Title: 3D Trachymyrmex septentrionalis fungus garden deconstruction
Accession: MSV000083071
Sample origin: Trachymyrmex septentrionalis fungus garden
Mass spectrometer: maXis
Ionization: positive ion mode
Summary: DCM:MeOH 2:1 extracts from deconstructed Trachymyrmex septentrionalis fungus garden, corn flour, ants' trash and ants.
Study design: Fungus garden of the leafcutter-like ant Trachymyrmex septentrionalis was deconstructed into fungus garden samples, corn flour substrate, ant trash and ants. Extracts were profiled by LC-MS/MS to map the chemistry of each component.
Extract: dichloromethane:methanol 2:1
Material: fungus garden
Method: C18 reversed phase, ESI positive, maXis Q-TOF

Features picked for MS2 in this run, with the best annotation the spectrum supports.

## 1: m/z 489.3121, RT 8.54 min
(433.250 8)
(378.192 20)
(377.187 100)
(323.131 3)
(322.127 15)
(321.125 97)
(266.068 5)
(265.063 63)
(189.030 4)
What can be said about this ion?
Likely formula C29H45O4P ([M+H]+, ion C29H46O4P+). (p = 0.95).
Possible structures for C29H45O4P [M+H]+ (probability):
- bis(2,4-ditert-butylphenyl) methyl phosphate, COP(=O)(Oc1ccc(C(C)(C)C)cc1C(C)(C)C)Oc1ccc(C(C)(C)C)cc1C(C)(C)C: 30%
- Cc1cc(C(C)(C)C)c(OP(=O)(O)Oc2ccc(C(C)(C)C)cc2C(C)(C)C)c(C(C)(C)C)c1 (in silico): 8%
- other: 62%
Fragment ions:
- 265.063 = C13H14O4P+
- 321.125 = C17H22O4P+
- 377.187 = C21H30O4P+
- 433.250 = C25H38O4P+ loss of C4H8

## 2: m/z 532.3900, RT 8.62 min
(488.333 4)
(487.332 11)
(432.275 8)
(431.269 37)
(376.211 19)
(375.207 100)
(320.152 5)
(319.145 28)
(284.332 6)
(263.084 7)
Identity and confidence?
Composition C32H55NO3P+; not identified further. Class: Benzene and substituted derivatives. (p = 0.98).
Fragment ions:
- 263.084 = C14H16O3P+
- 284.332 = C19H42N+
- 319.145 = C18H24O3P+
- 375.207 = C22H32O3P+
- 487.332 = C30H48O3P+ loss of C2H7N

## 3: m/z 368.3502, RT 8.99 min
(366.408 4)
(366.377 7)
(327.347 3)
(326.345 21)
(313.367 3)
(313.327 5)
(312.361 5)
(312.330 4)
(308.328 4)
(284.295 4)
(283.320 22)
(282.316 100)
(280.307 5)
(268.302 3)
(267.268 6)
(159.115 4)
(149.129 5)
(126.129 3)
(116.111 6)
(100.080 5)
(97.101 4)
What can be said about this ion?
Composition C23H46NO2+; not identified further. (p = 0.99).
Fragment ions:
- 267.268 = C18H35O+
- 282.316 = C19H40N+ loss of C4H6O2
- 284.295 = C18H38NO+ loss of C5H8O
- 326.345 = C21H44NO+ loss of C2H2O

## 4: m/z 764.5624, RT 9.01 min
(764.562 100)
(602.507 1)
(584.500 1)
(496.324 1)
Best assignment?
Likely formula C42H79NO9 ([M+Na]+, ion C42H79NNaO9+). (p = 0.92).
Fragment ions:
- 496.324 = C25H47NNaO7+
- 584.500 = C36H67NNaO3+
- 764.562 = C42H79NNaO9+ (precursor)

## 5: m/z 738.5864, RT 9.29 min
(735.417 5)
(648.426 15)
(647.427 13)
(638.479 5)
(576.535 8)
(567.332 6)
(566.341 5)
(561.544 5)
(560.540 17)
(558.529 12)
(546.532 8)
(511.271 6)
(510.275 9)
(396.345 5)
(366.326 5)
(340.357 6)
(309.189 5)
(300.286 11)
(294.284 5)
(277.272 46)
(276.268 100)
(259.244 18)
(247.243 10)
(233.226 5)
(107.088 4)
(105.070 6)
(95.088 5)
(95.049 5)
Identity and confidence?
Composition C43H80NO8+; not identified further. (p = 0.98).
Fragment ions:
- 95.049 = C6H7O+
- 105.070 = C8H9+
- 233.226 = C17H29+
- 247.243 = C18H31+
- 259.244 = C19H31+
- 276.268 = C19H34N+
- 340.357 = C22H46NO+
- 558.529 = C37H68NO2+
- 560.540 = C37H70NO2+
- 576.535 = C37H70NO3+

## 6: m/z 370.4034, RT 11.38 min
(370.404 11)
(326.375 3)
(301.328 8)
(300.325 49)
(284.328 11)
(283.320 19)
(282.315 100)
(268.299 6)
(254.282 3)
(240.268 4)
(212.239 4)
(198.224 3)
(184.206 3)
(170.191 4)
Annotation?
Composition C24H52NO+; not identified further. (p = 0.99).
Fragment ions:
- 212.239 = C14H30N+
- 268.299 = C18H38N+
- 282.315 = C19H40N+ loss of C5H12O
- 300.325 = C19H42NO+ loss of C5H10
- 370.404 = C24H52NO+ (precursor)

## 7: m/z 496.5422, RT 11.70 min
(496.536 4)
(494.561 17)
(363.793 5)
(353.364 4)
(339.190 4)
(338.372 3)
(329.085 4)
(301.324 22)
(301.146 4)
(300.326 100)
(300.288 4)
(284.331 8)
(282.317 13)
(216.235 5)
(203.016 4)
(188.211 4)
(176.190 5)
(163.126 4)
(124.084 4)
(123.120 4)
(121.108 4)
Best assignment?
Composition C33H70NO+; not identified further. (p = 1.00).
Fragment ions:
- 282.317 = C19H40N+
- 284.331 = C19H42N+
- 300.326 = C19H42NO+
